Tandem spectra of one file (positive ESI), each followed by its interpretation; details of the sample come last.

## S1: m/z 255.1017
(105.034,69) [C7H5O+ (C9H10O2 lost)] (177.055,12) [C10H9O3+ (C6H6 lost)] (194.073,6) (209.096,100) [C15H13O+ (CH2O2 lost)] (210.100,7) (255.102,13) [C16H15O3+ (precursor)]
Annotation: C16H14O3, [M+H]+: Ketoprofen or an isomer (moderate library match). CC(C(=O)O)c1cccc(C(=O)c2ccccc2)c1. Class: Benzenoids / Benzene and substituted derivatives. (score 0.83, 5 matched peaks). Retention time: 0.1 min.

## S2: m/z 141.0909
(67.055,50) [C5H7+ (C3H6O2 lost)] (71.050,50) [C4H7O+ (C4H6O lost)] (81.034,30) [C5H5O+ (C3H8O lost)] (81.070,67) [C6H9+ (C2H4O2 lost)] (95.013,84) (95.049,45) [C6H7O+ (C2H6O lost)] (95.086,100) [C7H11+ (CH2O2 lost)] (97.065,27) [C6H9O+ (C2H4O lost)] (109.029,80) (123.008,25)
Annotation: Ion formula C8H13O2+; adduct and structure open. Retention time: 0.1 min.

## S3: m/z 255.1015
(105.034,63) [C7H5O+ (C9H10O2 lost)] (177.055,11) [C10H9O3+ (C6H6 lost)] (194.072,5) (209.096,100) [C15H13O+ (CH2O2 lost)] (210.100,8) (255.102,14) [C16H15O3+ (precursor)]
Annotation: Tentative: Ketoprofen (C16H14O3, [M+H]+), CC(C(=O)O)c1cccc(C(=O)c2ccccc2)c1, or a close isomer. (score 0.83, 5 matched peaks). Retention time: 0.4 min.

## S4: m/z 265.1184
(84.045,21) [C4H6NO+ (C9H11NO3 lost)] (91.054,19) [C7H7+ benzyl/tropylium] (102.055,5) [C4H8NO2+ (C9H9NO2 lost)] (129.066,11) [C5H9N2O2+ (C8H8O2 lost)] (130.050,100) [C5H8NO3+ from *C(CCC(N)=O)C(=O)O] (136.076,13) [C8H10NO+ from *NC(=O)Cc1ccccc1] (147.076,9) [C5H11N2O3+ from *NC(CCC(N)=O)C(=O)O] (148.061,6) (151.075,11)
Annotation: [M+H]+ of Phenylacetylglutamine (C13H16N2O4); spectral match. NC(=O)CCC(NC(=O)Cc1ccccc1)C(=O)O. Class: Organic acids and derivatives / Carboxylic acids and derivatives. Retention time: 0.6 min.

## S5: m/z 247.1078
(84.045,43) [C4H6NO+ (C9H9NO2 lost)] (91.054,100) [C7H7+ benzyl/tropylium] (129.066,80) [C5H9N2O2+ from *NC1CCC(=O)NC1=O] (130.050,4) (136.076,27) [C8H10NO+ from *NC(=O)Cc1ccccc1]
Annotation: C13H14N2O3, seen as [M+H]+. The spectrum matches Antineoplaston A10, O=C1CCC(NC(=O)Cc2ccccc2)C(=O)N1 (MSI level 2). Belongs to Organic acids and derivatives / Carboxylic acids and derivatives. Retention time: 0.6 min.

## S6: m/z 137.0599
(67.055,10) [C5H7+ (C3H2O2 lost)] (81.070,23) [C6H9+ (C2O2 lost)] (91.054,100) [C7H7+ (CH2O2 lost)] (92.058,14) (95.086,10) (109.065,25) [C7H9O+ (CO lost)] (120.045,12) (122.036,11) [C7H6O2+•] (128.951,10) (137.060,90) [C8H9O2+ (precursor)]
Annotation: Ion formula C8H9O2+; adduct and structure open. May be an in-source fragment. Retention time: 0.8 min.

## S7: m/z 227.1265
(81.070,9) [C6H9+ (C6H10O4 lost)] (121.101,13) [C9H13+ (C3H6O4 lost)] (145.101,11) [C11H13+ (CH6O4 lost)] (149.097,10) [C10H13O+ (C2H6O3 lost)] (151.039,23) (163.112,12) [C11H15O+ (CH2O2 + H2O lost)] (167.071,100) [C9H11O3+ (C3H8O lost)] (170.060,9) (191.107,22) [C12H15O2+ (2 H2O lost)] (209.081,9)
Annotation: Ion formula C12H19O4+; adduct and structure open. Retention time: 0.9 min.

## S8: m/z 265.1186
(84.045,21) [C4H6NO+ (C9H11NO3 lost)] (91.054,20) [C7H7+ benzyl/tropylium] (129.066,12) [C5H9N2O2+ (C8H8O2 lost)] (130.050,100) [C5H8NO3+ from *C(CCC(N)=O)C(=O)O] (136.076,13) [C8H10NO+ from *NC(=O)Cc1ccccc1] (147.077,11) [C5H11N2O3+ from *NC(CCC(N)=O)C(=O)O] (148.061,5) (151.076,11) (198.051,7)
Annotation: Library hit: Phenylacetylglutamine; C13H16N2O4; [M+H]+; NC(=O)CCC(NC(=O)Cc1ccccc1)C(=O)O. Belongs to Organic acids and derivatives / Carboxylic acids and derivatives. Retention time: 0.9 min.

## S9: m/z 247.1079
(56.050,4) [C3H6N+ (C10H9NO3 lost)] (84.045,42) [C4H6NO+ (C9H9NO2 lost)] (91.054,100) [C7H7+ benzyl/tropylium] (129.066,78) [C5H9N2O2+ from *NC1CCC(=O)NC1=O] (130.050,6) (136.076,25) [C8H10NO+ from *NC(=O)Cc1ccccc1]
Annotation: [M+H]+ of Antineoplaston A10 (C13H14N2O3); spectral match. C1(=O)CCC(NC(=O)Cc2ccccc2)C(=O)N1. (Organic acids and derivatives > Carboxylic acids and derivatives). Retention time: 0.9 min.

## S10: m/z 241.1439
(95.086,33) [C7H11+ (C6H10O4 lost)] (105.034,35) [C7H5O+ (C6H16O3 lost)] (130.050,45) (159.117,30) [C12H15+ (CH6O4 lost)] (163.076,47) [C10H11O2+ (C3H10O2 lost)] (181.086,100) [C10H13O3+ (C3H8O lost)] (205.122,30) [C13H17O2+ (2 H2O lost)] (223.097,35) (223.133,37) [C13H19O3+ (H2O lost)] (223.169,34)
Annotation: Likely formula C13H20O4 ([M+H]+, ion C13H21O4+). Retention time: 1.0 min.

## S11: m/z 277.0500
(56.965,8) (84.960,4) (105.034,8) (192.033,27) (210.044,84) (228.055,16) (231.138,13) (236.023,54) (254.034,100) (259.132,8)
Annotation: Unknown. Retention time: 1.4 min.

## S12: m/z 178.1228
(58.066,22) [C3H8N+ (C8H8O lost)] (59.073,2) (91.054,13) [C7H7+ (C4H9NO lost)] (114.092,8) [C6H12NO+ (C5H4 lost)] (119.049,49) [C8H7O+ (C3H9N lost)] (131.069,4) (178.123,100) [C11H16NO+ (precursor)]
Annotation: Ion formula C11H16NO+; adduct and structure open. Retention time: 1.5 min.
Chance of each structure for C11H16NO [M]+: (3-formylphenyl)methyl-trimethylazanium, C[N+](C)(C)Cc1cccc(C=O)c1 0.30 | (2-formylphenyl)methyl-trimethylazanium, C[N+](C)(C)Cc1ccccc1C=O 0.27 | trimethyl(phenacyl)azanium, C[N+](C)(C)CC(=O)c1ccccc1 0.16 | (4-formylphenyl)methyl-trimethylazanium, C[N+](C)(C)Cc1ccc(C=O)cc1 0.04 | not listed 0.23

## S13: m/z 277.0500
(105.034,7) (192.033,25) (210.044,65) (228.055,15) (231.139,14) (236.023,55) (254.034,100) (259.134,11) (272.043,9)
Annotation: No confident match or formula. Retention time: 1.6 min.

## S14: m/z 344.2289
(89.060,100) [C4H9O2+ from *CCOCCO] (133.086,62) [C6H13O3+ from *CCOCCOCCO] (137.060,22) [C8H9O2+] (177.112,13) [C8H17O4+ from *CCOCCOCCOCCO] (327.202,22) [C14H31O8+ (NH3 lost)]
Annotation: [M+NH4]+ of C14H30O8: heptaethylene glycol, OCCOCCOCCOCCOCCOCCOCCO. Class: Organooxygen compounds. Retention time: 1.8 min.
Chance of each structure for C14H30O8 [M+NH4]+: heptaethylene glycol, OCCOCCOCCOCCOCCOCCOCCO 0.94 | not listed 0.06

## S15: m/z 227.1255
(81.070,15) [C6H9+ (C6H10O4 lost)] (121.101,14) [C9H13+ (C3H6O4 lost)] (145.101,16) [C11H13+ (CH6O4 lost)] (149.096,12) [C10H13O+ (C2H6O3 lost)] (151.039,29) (163.112,26) [C11H15O+ (CH2O2 + H2O lost)] (163.940,11) (167.070,100) [C9H11O3+ (C3H8O lost)] (191.107,34) [C12H15O2+ (2 H2O lost)] (209.118,14) [C12H17O3+ (H2O lost)]
Annotation: Ion formula C12H19O4+; adduct and structure open. Retention time: 2.0 min.

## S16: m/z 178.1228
(58.066,21) [C3H8N+ (C8H8O lost)] (59.074,2) (91.054,14) [C7H7+ (C4H9NO lost)] (114.091,7) [C6H12NO+ (C5H4 lost)] (119.049,51) [C8H7O+ (C3H9N lost)] (131.069,5) (178.123,100) [C11H16NO+ (precursor)]
Annotation: Ion formula C11H16NO+; adduct and structure open. Retention time: 2.1 min.
Chance of each structure for C11H16NO [M]+: (3-formylphenyl)methyl-trimethylazanium, C[N+](C)(C)Cc1cccc(C=O)c1 0.30 | (2-formylphenyl)methyl-trimethylazanium, C[N+](C)(C)Cc1ccccc1C=O 0.27 | trimethyl(phenacyl)azanium, C[N+](C)(C)CC(=O)c1ccccc1 0.16 | (4-formylphenyl)methyl-trimethylazanium, C[N+](C)(C)Cc1ccc(C=O)cc1 0.04 | not listed 0.23

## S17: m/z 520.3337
(87.044,7) [C4H7O2+] (89.060,100) [C4H9O2+ from *CCOCCO] (133.086,63) [C6H13O3+ from *CCOCCOCCO] (177.112,18) [C8H17O4+ from *CCOCCOCCOCCO] (503.303,5)
Annotation: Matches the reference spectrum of undecaethylene glycol. Formula C22H46O12, ion [M+NH4]+, structure OCCOCCOCCOCCOCCOCCOCCOCCOCCOCCOCCO. Belongs to Organic oxygen compounds / Organooxygen compounds. Retention time: 2.3 min.

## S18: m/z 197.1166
(93.070,19) [C7H9+ (C4H8O3 lost)] (107.086,34) [C8H11+ (C3H6O3 lost)] (121.029,48) (133.101,42) [C10H13+ (CH2O2 + H2O lost)] (135.117,55) [C10H15+ (CH2O3 lost)] (137.060,21) [C8H9O2+ (C3H8O lost)] (150.008,44) (161.096,28) [C11H13O+ (2 H2O lost)] (179.107,100) [C11H15O2+ (H2O lost)] (197.116,81) [C11H17O3+ (precursor)]
Annotation: C11H16O3, [M+H]+: Loliolide or an isomer (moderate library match). C1(C)(C)CC(O)CC2(C)OC(=O)C=C12. Compound class: Organoheterocyclic compounds > Benzofurans. Retention time: 2.4 min.

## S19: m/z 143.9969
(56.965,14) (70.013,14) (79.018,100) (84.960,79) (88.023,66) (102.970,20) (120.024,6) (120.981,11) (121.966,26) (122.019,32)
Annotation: Unknown. Retention time: 2.4 min.

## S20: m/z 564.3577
(87.044,11) [C4H7O2+] (89.060,100) [C4H9O2+ from *CCOCCO] (133.086,55) [C6H13O3+ from *CCOCCOCCO] (177.113,20) [C8H17O4+ from *CCOCCOCCOCCO]
Annotation: Neutral formula C24H50O13 ([M+NH4]+); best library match dodecaethylene glycol, SMILES OCCOCCOCCOCCOCCOCCOCCOCCOCCOCCOCCOCCO. (Organooxygen compounds). Retention time: 2.4 min.

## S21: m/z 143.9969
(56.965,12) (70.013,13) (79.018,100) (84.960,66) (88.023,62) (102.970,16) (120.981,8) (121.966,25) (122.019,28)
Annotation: No confident match or formula. Retention time: 2.6 min.

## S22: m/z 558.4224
(57.034,7) [C3H5O+] (59.050,100) [C3H7O+] (117.091,39) [C6H13O2+] (175.133,15) [C9H19O3+] (233.175,5) [C12H25O4+]
Annotation: [M+NH4]+ of C27H56O10: PPG (9), CC(O)COC(C)COC(C)COC(C)COC(C)COC(C)COC(C)COC(C)COC(C)CO. Class: Organooxygen compounds. Retention time: 4.1 min.
Chance of each structure for C27H56O10 [M+NH4]+: PPG (9), CC(O)COC(C)COC(C)COC(C)COC(C)COC(C)COC(C)COC(C)COC(C)CO 0.97 | not listed 0.03

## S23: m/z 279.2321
(67.055,28) [C5H7+] (81.070,32) [C6H9+ (C12H22O2 lost)] (95.086,32) [C7H11+ (C11H20O2 lost)] (105.034,17) [C7H5O+ (C11H26O lost)] (109.101,20) [C8H13+ (C10H18O2 lost)] (144.066,29) (149.023,24) (165.091,100) [C10H13O2+ (C8H18 lost)] (219.058,24) (279.232,29) [C18H31O2+ (precursor)]
Annotation: Ion formula C18H31O2+; adduct and structure open. Retention time: 4.4 min.

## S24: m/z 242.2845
(57.070,40) [C4H9+ (C12H27N lost)] (71.086,31) [C5H11+ (C11H25N lost)] (85.101,19) [C6H13+ (C10H23N lost)] (130.050,2) (242.285,100) [C16H36N+ (precursor)]
Annotation: Ion formula C16H36N+; adduct and structure open. Class: Organonitrogen compounds. Retention time: 4.9 min.

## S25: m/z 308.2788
(57.070,43) [C4H9+] (71.086,67) [C5H11+] (85.101,72) [C6H13+] (89.060,100) (91.054,14) [C7H7+] (117.070,11) (129.070,11) (133.086,31) (151.097,90) [C6H15O4+ (C10H23N lost)] (291.253,32) [C16H35O4+ (NH3 lost)]
Annotation: Likely formula C16H34O4 ([M+NH4]+, ion C16H38NO4+). Class: Organooxygen compounds. Retention time: 5.1 min.
Chance of each structure for C16H34O4 [M+NH4]+: 2-[2-(2-decoxyethoxy)ethoxy]ethanol, CCCCCCCCCCOCCOCCOCCO 0.49 | 2-[2-[2-(8-methylnonoxy)ethoxy]ethoxy]ethanol, CC(C)CCCCCCCOCCOCCOCCO 0.14 | 2-[2-[2-(3-methylnonoxy)ethoxy]ethoxy]ethanol, CCCCCCC(C)CCOCCOCCOCCO 0.06 | 2-[2-[2-(7-methylnonoxy)ethoxy]ethoxy]ethanol, CCC(C)CCCCCCOCCOCCOCCO 0.04 | not listed 0.27

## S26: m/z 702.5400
(69.070,12) [C5H9+] (81.070,10) [C6H9+] (83.086,10) [C6H11+] (86.097,10) [C5H12N+] (95.086,11) [C7H11+] (121.101,10) [C9H13+] (135.117,10) [C10H15+] (184.074,100) [C5H15NO4P+] (339.290,73) [C21H39O3+] (364.263,15)
Annotation: Ion formula C39H77NO7P+; adduct and structure open. Retention time: 5.2 min.

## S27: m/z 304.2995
(57.070,9) [C4H9+] (58.066,13) [C3H8N+] (71.086,3) [C5H11+] (89.060,7) (90.977,7) (91.054,47) [C7H7+] (113.060,43) (129.055,4) (212.238,19) [C14H30N+ (C7H8 lost)] (304.300,100) [C21H38N+ (precursor)]
Annotation: [M]+ of C21H38N: Benzododecinium, CCCCCCCCCCCC[N+](C)(C)Cc1ccccc1, or an isomer much like it. Class: Benzene and substituted derivatives. Retention time: 5.2 min.
Chance of each structure for C21H38N [M]+: Benzododecinium, CCCCCCCCCCCC[N+](C)(C)Cc1ccccc1 0.94 | not listed 0.06

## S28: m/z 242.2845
(57.070,44) [C4H9+ (C12H27N lost)] (71.086,32) [C5H11+ (C11H25N lost)] (85.101,21) [C6H13+ (C10H23N lost)] (130.050,2) (242.285,100) [C16H36N+ (precursor)]
Annotation: Ion formula C16H36N+; adduct and structure open. Class: Organonitrogen compounds. Retention time: 5.3 min.

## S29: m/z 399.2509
(55.055,38) [C4H7+] (57.070,95) [C4H9+ from *CCCC] (83.086,40) [C6H11+] (98.984,20) [H4O4P+] (101.096,55) [C6H13O+ from *CCOCCCC] (143.011,20) [C2H8O5P+] (184.074,28) [C9H12O4+•] (199.073,100) [C6H16O5P+] (264.269,14) (299.162,38) [C12H28O6P+ from *OP(=O)(OCCOCCCC)OCCOCCCC]
Annotation: [M+H]+ of C18H39O7P: Tri(butoxyethyl)phosphate, CCCCOCCOP(=O)(OCCOCCCC)OCCOCCCC. Class: Organic phosphoric acids and derivatives. Retention time: 5.3 min.
Chance of each structure for C18H39O7P [M+H]+: Tri(butoxyethyl)phosphate, CCCCOCCOP(=O)(OCCOCCCC)OCCOCCCC 0.96 | not listed 0.04

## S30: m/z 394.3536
(57.070,48) [C4H9+] (71.086,48) [C5H11+] (85.101,31) [C6H13+] (89.060,98) (133.086,55) (177.112,12) (184.074,23) (195.123,100) [C8H19O5+ (C13H29N lost)] (264.269,9) [C18H34N+ (C3H14O5 lost)] (377.327,22) [C21H45O5+ (NH3 lost)]
Annotation: Likely formula C21H44O5 ([M+NH4]+, ion C21H48NO5+). Retention time: 5.5 min.
Chance of each structure for C21H44O5 [M+NH4]+: 2-[2-[2-(2-tridecoxyethoxy)ethoxy]ethoxy]ethanol, CCCCCCCCCCCCCOCCOCCOCCOCCO 0.30 | 2-[2-[2-[2-(11-methyldodecoxy)ethoxy]ethoxy]ethoxy]ethanol, CC(C)CCCCCCCCCCOCCOCCOCCOCCO 0.05 | not listed 0.65

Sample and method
Acquired on: Q Exactive
This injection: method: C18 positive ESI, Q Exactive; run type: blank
Study: Amerindians UrbanizationGradient
